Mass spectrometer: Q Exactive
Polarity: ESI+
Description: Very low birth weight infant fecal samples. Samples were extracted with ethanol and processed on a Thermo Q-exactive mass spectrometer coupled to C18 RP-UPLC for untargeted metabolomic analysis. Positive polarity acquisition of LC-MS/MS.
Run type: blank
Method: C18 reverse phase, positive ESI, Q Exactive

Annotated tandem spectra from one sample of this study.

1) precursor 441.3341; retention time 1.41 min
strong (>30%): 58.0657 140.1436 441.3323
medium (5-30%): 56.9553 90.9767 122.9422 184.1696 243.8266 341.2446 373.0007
C24H45N2O5+; most likely C24H44N2O5 as [M+H]+. No structure assigned.
Peak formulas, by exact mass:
  441.3323 = precursor
  341.2446 = C18H33N2O4+
  184.1696 = C11H22NO+
  140.1436 = C9H18N+
  58.0657 = C3H8N+

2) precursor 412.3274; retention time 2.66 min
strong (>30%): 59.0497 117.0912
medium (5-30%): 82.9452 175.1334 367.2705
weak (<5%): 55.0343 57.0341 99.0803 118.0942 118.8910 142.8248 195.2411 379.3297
C20H46NO7+; most likely C20H42O7 as [M+NH4]+. No structure assigned. Likely class: Organooxygen compounds.
Candidates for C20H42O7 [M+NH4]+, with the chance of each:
  0.24 CCOC(C)COC(C)COC(C)COC(C)COC(C)COC(C)CO
  0.20 CCOCC(C)OCC(C)OCC(C)OCC(C)OCC(C)OCC(C)O
  0.56 none of these
Peak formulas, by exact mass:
  367.2705 = C18H39O7+ (loss of C2H7N)
  175.1334 = C9H19O3+
  117.0912 = C6H13O2+
  99.0803 = C6H11O+
  59.0497 = C3H7O+
  57.0341 = C3H5O+

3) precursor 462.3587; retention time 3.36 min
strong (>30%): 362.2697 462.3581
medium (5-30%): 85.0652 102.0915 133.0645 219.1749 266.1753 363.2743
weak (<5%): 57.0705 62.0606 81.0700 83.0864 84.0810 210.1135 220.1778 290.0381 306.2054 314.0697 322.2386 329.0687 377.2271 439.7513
C28H48NO4+; most likely C28H47NO4 as [M+H]+. No structure assigned.
Candidates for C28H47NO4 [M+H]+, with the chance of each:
  0.18 CC(C)(C)c1cc(CCC(=O)OCCN2C(C)(C)CC(O)CC2(C)C)cc(C(C)(C)C)c1O (in silico)
  0.06 CC(C)(C)c1cc(CCC(=O)OC2CC(C)(C)N(CCO)C(C)(C)C2)cc(C(C)(C)C)c1O
  0.05 CCCCc1cc(CCC(=O)OCCN2C(C)(C)CC(O)CC2(C)C)cc(CCCC)c1O
  0.71 none of these
Peak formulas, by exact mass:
  462.3581 = precursor
  362.2697 = C22H36NO3+
  322.2386 = C19H32NO3+
  306.2054 = C18H28NO3+
  266.1753 = C15H24NO3+
  219.1749 = C15H23O+
  210.1135 = C11H16NO3+
  133.0645 = C9H9O+
  102.0915 = C5H12NO+
  85.0652 = C5H9O+
  84.0810 = C5H10N+
  83.0864 = C6H11+
  81.0700 = C6H9+
  62.0606 = C2H8NO+
  57.0705 = C4H9+

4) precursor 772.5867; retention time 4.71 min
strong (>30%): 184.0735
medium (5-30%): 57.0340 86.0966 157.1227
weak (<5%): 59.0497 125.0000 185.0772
Composition C43H83NO8P+; not identified further.
Peak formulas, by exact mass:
  184.0735 = C5H15NO4P+
  157.1227 = C9H17O2+
  125.0000 = C2H6O4P+
  86.0966 = C5H12N+
  57.0340 = C3H5O+

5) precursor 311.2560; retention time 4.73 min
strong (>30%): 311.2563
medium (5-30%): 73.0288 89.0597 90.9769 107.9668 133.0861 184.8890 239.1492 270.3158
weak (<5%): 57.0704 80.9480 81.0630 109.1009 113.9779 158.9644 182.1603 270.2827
C17H36NaO3+; most likely C17H36O3 as [M+Na]+. No structure assigned. Another ion of the same compound would help confirm this.
Peak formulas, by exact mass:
  311.2563 = precursor
  109.1009 = C8H13+
  73.0288 = C3H5O2+
  57.0704 = C4H9+

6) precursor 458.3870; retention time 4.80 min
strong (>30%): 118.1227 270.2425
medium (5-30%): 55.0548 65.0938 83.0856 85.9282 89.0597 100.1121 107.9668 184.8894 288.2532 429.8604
C26H52NO5+; most likely C26H51NO5 as [M+H]+. No structure assigned.
Peak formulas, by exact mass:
  288.2532 = C16H34NO3+
  270.2425 = C16H32NO2+
  118.1227 = C6H16NO+
  100.1121 = C6H14N+
  83.0856 = C6H11+
  55.0548 = C4H7+

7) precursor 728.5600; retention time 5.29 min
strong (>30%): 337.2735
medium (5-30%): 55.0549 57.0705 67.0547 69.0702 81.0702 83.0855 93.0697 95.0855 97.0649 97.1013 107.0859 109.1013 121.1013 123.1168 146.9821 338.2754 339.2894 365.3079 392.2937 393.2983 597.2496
Composition C41H79NO7P+; not identified further.
Peak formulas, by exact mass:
  339.2894 = C21H39O3+
  337.2735 = C21H37O3+
  123.1168 = C9H15+
  121.1013 = C9H13+
  109.1013 = C8H13+
  107.0859 = C8H11+
  97.1013 = C7H13+
  97.0649 = C6H9O+
  95.0855 = C7H11+
  93.0697 = C7H9+
  83.0855 = C6H11+
  81.0702 = C6H9+
  69.0702 = C5H9+
  67.0547 = C5H7+
  57.0705 = C4H9+
  55.0549 = C4H7+

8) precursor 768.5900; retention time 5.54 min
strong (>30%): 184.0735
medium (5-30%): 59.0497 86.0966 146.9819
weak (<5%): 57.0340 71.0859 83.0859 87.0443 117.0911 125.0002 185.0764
Composition C44H83NO7P+; not identified further. Likely class: Glycerophospholipids.
Peak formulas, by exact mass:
  184.0735 = C5H15NO4P+
  125.0002 = C2H6O4P+
  86.0966 = C5H12N+
  59.0497 = C3H7O+

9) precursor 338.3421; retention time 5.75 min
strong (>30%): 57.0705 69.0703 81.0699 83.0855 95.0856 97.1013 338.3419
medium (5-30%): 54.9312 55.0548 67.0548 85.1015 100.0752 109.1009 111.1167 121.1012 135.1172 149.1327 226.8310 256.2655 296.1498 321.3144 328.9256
[M+H]+ of FA 22:1 amide, C22H43NO.
Peak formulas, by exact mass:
  338.3419 = precursor
  321.3144 = C22H41O+ (loss of NH3)
  149.1327 = C11H17+
  135.1172 = C10H15+
  121.1012 = C9H13+
  111.1167 = C8H15+
  109.1009 = C8H13+
  100.0752 = C5H10NO+
  97.1013 = C7H13+
  95.0856 = C7H11+
  85.1015 = C6H13+
  83.0855 = C6H11+
  81.0699 = C6H9+
  69.0703 = C5H9+
  67.0548 = C5H7+
  57.0705 = C4H9+
  55.0548 = C4H7+

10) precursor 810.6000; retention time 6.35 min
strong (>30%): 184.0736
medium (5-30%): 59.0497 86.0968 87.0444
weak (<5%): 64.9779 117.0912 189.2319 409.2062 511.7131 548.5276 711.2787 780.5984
Fragments are those of a phosphatidylcholine. Mass fits PC 38:4, C46H84NO8P, as [M+H]+.
Peak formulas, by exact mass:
  184.0736 = C5H15NO4P+
  87.0444 = C4H7O2+
  86.0968 = C5H12N+
  59.0497 = C3H7O+
